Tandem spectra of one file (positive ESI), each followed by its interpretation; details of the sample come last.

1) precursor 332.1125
162.091, 98 C10H12NO+ (C7H6O5 lost) / 170.081, 94 C8H12NO3+ (C9H6O3 lost) / 184.796, 57 /
194.118, 335 / 201.115, 232 C13H15NO+• / 228.101, 76 C14H14NO2+ (C3H4O4 lost) /
272.092, 393 C15H14NO4+ (C2H4O2 lost) / 273.101, 55 C15H15NO4+• / 290.102, 288 C15H16NO5+ (C2H2O lost) /
332.113, 1000 C17H18NO6+ (precursor)
Annotation: Ion formula C17H18NO6+; adduct and structure open. It comes off at 3.3 min.

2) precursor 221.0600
107.060, 13 / 108.068, 44 / 169.063, 16 /
185.082, 158 C10H9N4+ (HCl lost) / 186.090, 449 C10H10N4+• / 187.094, 22 /
221.059, 1000 C10H10ClN4+ (precursor)
Annotation: C10H10ClN4+; most likely C10H9ClN4 as [M+H]+. No structure assigned. It comes off at 2.9 min.
Possible structures for C10H9ClN4 [M+H]+ (probability): 4-N-(6-chloropyridazin-3-yl)benzene-1,4-diamine, Nc1ccc(Nc2ccc(Cl)nn2)cc1 0.29 | 4-N-(5-chloropyrimidin-2-yl)benzene-1,4-diamine, Nc1ccc(Nc2ncc(Cl)cn2)cc1 0.04 | Nc1ccc(Nc2nccc(Cl)n2)cc1 (in silico) 0.03 | not listed 0.64

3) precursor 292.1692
58.066, 115 C3H8N+ / 84.081, 484 C5H10N+ / 91.054, 97 C7H7+ /
148.075, 48 C9H10NO+ (C11H12 lost) / 219.117, 193 C17H15+ (C3H7NO lost) / 229.101, 335 C18H13+ (C2H9NO lost) /
292.169, 1000 C20H22NO+ (precursor)
Annotation: C20H22NO+; most likely C20H21NO as [M+H]+. No structure assigned. It comes off at 3.7 min.
Possible structures for C20H21NO [M+H]+ (probability): CN(C)CCC=C1c2ccccc2C2OC2c2ccccc21 0.22 | CN(C)CCC=C1c2ccccc2CC(=O)c2ccccc21 (in silico) 0.06 | CN(C)CC1CC2=C(O1)c1ccccc1Cc1ccccc12 0.03 | not listed 0.69

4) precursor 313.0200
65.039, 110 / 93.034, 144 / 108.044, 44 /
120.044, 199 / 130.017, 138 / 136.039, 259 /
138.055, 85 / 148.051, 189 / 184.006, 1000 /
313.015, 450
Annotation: No annotation. It comes off at 2.9 min.

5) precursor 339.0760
120.044, 63 C7H6NO+ / 136.039, 97 C7H6NO2+ / 148.051, 51 C7H6N3O+ (C6H9NO4S lost) /
154.061, 179 C6H8N3O2+ (C7H7NO3S lost) / 155.069, 287 C6H9N3O2+• / 156.077, 349 C6H10N3O2+ (C7H5NO3S lost) /
184.006, 176 C7H6NO3S+ (C6H9N3O2 lost) / 198.022, 36 C8H8NO3S+ (C5H7N3O2 lost) / 273.098, 103 C13H13N4O3+ (H2O2S lost) /
339.076, 1000 C13H15N4O5S+ (precursor)
Annotation: C13H15N4O5S+; most likely C13H14N4O5S as [M+H]+. No structure assigned. Likely class: Benzene and substituted derivatives. It comes off at 3.6 min.
Possible structures for C13H14N4O5S [M+H]+ (probability): COc1cc(NS(=O)(=O)c2ccc(NC=O)cc2)nc(OC)n1 0.49 | COc1cc(OC)nc(NS(=O)(=O)c2ccc(NC=O)cc2)n1 (in silico) 0.06 | not listed 0.45

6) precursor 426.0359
89.987, 21 / 108.044, 243 C6H6NO+ / 116.028, 77 C3H6N3S+ /
156.011, 1000 C6H6NO2S+ / 156.081, 103 C11H10N+ / 175.879, 24 /
183.092, 32 / 231.856, 26 / 329.026, 342 C10H11N5O4S2+• /
426.039, 26 C15H16N5O4S3+ (precursor)
Annotation: C15H16N5O4S3+; most likely C15H15N5O4S3 as [M+H]+. No structure assigned. Likely class: Benzene and substituted derivatives. It comes off at 3.7 min.
Possible structures for C15H15N5O4S3 [M+H]+ (probability): Cc1nnc(NS(=O)(=O)c2ccc(NS(=O)(=O)c3ccc(N)cc3)cc2)s1 (in silico) 0.22 | not listed 0.78

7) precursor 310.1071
182.060, 9 / 210.055, 25 C13H8NO2+ (C5H8O2 lost) / 238.086, 327 C15H12NO2+ (C3H4O2 lost) /
239.090, 24 / 282.076, 381 C16H12NO4+ (C2H4 lost) / 283.080, 42 /
310.107, 1000 C18H16NO4+ (precursor)
Annotation: Best ion formula, uncertain: C18H16NO4+. It comes off at 3.1 min.

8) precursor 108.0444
53.039, 51 C4H5+ (C2HNO lost) / 67.054, 102 / 79.054, 129 /
80.050, 667 C5H6N+ (CO lost) / 81.070, 87 / 85.007, 25 /
86.006, 59 / 91.054, 88 / 97.008, 20 /
108.044, 1000 C6H6NO+ (precursor)
Annotation: Ion formula C6H6NO+; adduct and structure open. It comes off at 3.6 min.

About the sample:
Instrument: Q Exactive
Material: standard mix
Run type: standard
Title: SEED - Saliva Dataset
Tags: saliva, human, SEED
